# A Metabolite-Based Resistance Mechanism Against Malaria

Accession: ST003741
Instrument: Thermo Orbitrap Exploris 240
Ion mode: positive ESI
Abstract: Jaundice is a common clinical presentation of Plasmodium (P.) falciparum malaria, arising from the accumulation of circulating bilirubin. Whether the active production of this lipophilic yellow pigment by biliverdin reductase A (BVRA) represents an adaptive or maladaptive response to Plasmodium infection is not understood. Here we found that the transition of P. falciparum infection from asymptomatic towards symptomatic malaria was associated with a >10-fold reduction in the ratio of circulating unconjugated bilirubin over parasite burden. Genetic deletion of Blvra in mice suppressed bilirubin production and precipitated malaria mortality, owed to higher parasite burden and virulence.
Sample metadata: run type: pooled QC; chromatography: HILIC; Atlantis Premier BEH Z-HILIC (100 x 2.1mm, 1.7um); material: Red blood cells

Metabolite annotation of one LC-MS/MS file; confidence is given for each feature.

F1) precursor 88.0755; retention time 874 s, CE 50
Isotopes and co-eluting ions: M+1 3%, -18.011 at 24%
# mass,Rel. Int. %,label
88.075,100.0,C4H10NO+ precursor
70.065,61.8,C4H8N+ loss of H2O
43.018,20.8,C2H3O+ loss of C2H7N
71.049,13.6,C4H7O+ loss of NH3
43.054,11.2,C3H7+ loss of CH3NO
83.011,8.8,
Annotation?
The ion is C4H10NO+.

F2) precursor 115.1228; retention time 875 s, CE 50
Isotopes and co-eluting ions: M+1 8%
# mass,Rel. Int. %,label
72.081,100.0,C4H10N+ loss of C2H5N
70.065,26.9,C4H8N+ loss of C2H7N
55.054,26.8,C4H7+ loss of C2H8N2
115.123,9.3,C6H15N2+ precursor
87.091,5.5,C4H11N2+ loss of C2H4
44.050,4.7,C2H6N+ loss of C4H9N
Annotation?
C6H15N2+; most likely C6H14N2 as [M+H]+. No structure assigned.
Ranked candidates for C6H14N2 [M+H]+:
- 2,4,5-trimethylimidazolidine, CC1NC(C)C(C)N1: 5%
- 2-methyl-1,3-diazepane, CC1NCCCCN1: 4%
- N'-ethenylbutane-1,4-diamine, C=CNCCCCN: 4%
- 2-(aziridin-1-yl)-2-methylpropan-1-amine, CC(C)(CN)N1CC1: 3%
- not listed: 84%

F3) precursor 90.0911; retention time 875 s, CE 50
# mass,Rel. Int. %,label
44.049,100.0,C2H6N+ loss of C2H6O
73.084,48.6,
72.081,46.5,C4H10N+ loss of H2O
90.091,43.8,C4H12NO+ precursor
43.072,7.6,
Annotation?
C4H12NO+; most likely C4H11NO as [M+H]+. No structure assigned.
Ranked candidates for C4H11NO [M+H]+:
- Dimethylethanolamine, CN(C)CCO: 43%
- 2-(ethylamino)ethanol, CCNCCO: 33%
- 3-(methylamino)propan-1-ol, CNCCCO: 4%
- not listed: 20%

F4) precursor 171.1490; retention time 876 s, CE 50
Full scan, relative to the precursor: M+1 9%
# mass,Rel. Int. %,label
46.065,100.0,C2H8N+
72.044,85.3,C3H6NO+ loss of C6H13N
89.071,79.3,C3H9N2O+ loss of C6H10
171.149,58.0,C9H19N2O+ precursor
55.054,30.2,C4H7+
81.980,22.4,
40.012,21.5,
Identity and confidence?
[M+H]+ of C9H18N2O: 3-Cyclohexyl-1,1-dimethylurea, CN(C)C(=O)NC1CCCCC1. Class: Organic carbonic acids and derivatives.
Ranked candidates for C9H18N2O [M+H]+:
- 3-Cyclohexyl-1,1-dimethylurea, CN(C)C(=O)NC1CCCCC1: 90%
- not listed: 10%

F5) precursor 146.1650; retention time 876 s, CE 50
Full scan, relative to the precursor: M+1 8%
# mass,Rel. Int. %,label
72.081,100.0,C4H10N+ loss of C3H10N2
112.112,12.1,
58.065,7.3,C3H8N+ loss of C4H12N2
129.139,6.5,C7H17N2+ loss of NH3
What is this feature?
[M+H]+ of C7H19N3: spermidine, NCCCCNCCCN.
Ranked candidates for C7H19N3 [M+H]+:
- spermidine, NCCCCNCCCN: 91%
- not listed: 9%

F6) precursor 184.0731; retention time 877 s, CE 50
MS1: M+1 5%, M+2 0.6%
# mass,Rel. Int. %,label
86.096,100.0,C5H12N+ loss of H3PO4
125.000,90.6,C2H6O4P+ loss of C3H9N
184.073,89.7,C5H15NO4P+ precursor
60.081,22.4,C3H10N+
98.984,19.9,H4O4P+ loss of C5H11N
45.034,11.4,C2H5O+
72.081,8.6,C4H10N+
71.073,7.3,
70.958,4.4,
42.034,4.4,C2H4N+
50.965,4.0,
110.977,4.0,
58.049,3.8,
Best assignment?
The ion is C5H15NO4P+.

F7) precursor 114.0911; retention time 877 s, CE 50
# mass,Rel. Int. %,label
44.049,100.0,C2H6N+ loss of C4H6O
114.091,35.5,C6H12NO+ precursor
72.081,19.6,C4H10N+ loss of C2H2O
86.060,18.3,C4H8NO+ loss of C2H4
55.054,12.1,C4H7+ loss of C2H5NO
68.050,11.6,C4H6N+ loss of C2H6O
63.021,9.4,
66.975,8.4,
58.969,8.1,
Which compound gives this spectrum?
The ion is C6H12NO+.

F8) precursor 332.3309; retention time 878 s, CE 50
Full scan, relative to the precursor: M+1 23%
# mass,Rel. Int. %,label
91.054,100.0,C7H7+
332.331,81.4,C23H42N+ precursor
58.065,44.3,C3H8N+
240.268,26.4,C16H34N+ loss of C7H8
Which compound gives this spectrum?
[M]+ of C23H42N: Benzyl-dimethyl-tetradecylammonium, CCCCCCCCCCCCCC[N+](C)(C)Cc1ccccc1, or an isomer much like it.
Ranked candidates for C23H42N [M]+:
- Benzyl-dimethyl-tetradecylammonium, CCCCCCCCCCCCCC[N+](C)(C)Cc1ccccc1: 97%
- not listed: 3%
